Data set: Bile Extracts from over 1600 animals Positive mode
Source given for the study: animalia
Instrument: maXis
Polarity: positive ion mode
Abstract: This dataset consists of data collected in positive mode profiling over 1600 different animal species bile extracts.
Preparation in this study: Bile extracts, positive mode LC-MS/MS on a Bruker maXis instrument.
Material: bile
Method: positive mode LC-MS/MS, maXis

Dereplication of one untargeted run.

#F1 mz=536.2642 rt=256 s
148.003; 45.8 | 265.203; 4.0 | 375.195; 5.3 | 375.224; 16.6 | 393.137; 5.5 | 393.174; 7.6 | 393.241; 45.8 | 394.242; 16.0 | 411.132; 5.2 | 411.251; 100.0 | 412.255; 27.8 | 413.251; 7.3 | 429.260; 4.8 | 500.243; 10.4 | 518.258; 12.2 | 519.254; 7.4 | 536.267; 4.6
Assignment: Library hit: CC(CCC(=O)NCCS(=O)(=O)O)C1CCC2C3C(O)CC4CC(=O)CCC4(C)C3CC(O)C12C; C26H43NO7S; [M+Na]+.
Fragment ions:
518.258 C26H41NNaO6S+ loss of H2O
536.267 C26H43NNaO7S+ (precursor)

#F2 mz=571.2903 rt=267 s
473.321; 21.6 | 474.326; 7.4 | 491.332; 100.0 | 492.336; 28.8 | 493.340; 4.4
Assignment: C27H48NaO9S+; most likely C27H48O9S as [M+Na]+. No structure assigned. Class: Steroids and steroid derivatives. (p = 0.99).
Fragment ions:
473.321 C27H46NaO5+ loss of H2O4S
491.332 C27H48NaO6+ loss of SO3
Possible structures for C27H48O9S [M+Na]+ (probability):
5beta-scymnol sulfate, CC(CCC(O)C(CO)COS(=O)(=O)O)C1CCC2C3C(O)CC4CC(O)CCC4(C)C3CC(O)C12C (0.30)
not listed (0.70)

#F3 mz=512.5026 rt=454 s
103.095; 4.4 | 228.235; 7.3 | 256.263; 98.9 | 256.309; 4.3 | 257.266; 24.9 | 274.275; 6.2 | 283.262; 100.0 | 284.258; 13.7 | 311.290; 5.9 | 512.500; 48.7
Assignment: The ion is C32H66NO3+. Class: Fatty Acyls. (p = 0.94).
Fragment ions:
256.263 C16H34NO+
274.275 C16H36NO2+
283.262 C18H35O2+
284.258 C17H34NO2+
512.500 C32H66NO3+ (precursor)

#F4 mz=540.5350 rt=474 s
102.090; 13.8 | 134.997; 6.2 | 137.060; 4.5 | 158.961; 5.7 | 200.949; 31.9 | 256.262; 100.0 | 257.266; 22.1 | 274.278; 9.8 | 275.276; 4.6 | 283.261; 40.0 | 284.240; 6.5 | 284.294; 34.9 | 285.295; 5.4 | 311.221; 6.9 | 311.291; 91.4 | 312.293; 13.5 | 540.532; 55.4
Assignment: The ion is C34H70NO3+. (p = 0.99).
Fragment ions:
102.090 C5H12NO+
256.262 C16H34NO+
283.261 C18H35O2+
284.294 C18H38NO+
311.291 C20H39O2+
540.532 C34H70NO3+ (precursor)

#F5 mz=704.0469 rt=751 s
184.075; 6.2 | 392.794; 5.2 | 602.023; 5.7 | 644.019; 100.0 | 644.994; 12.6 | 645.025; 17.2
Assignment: Formula C18H20F3N3O23 ([M+H]+), rings plus double bonds: 9. No structure assigned.
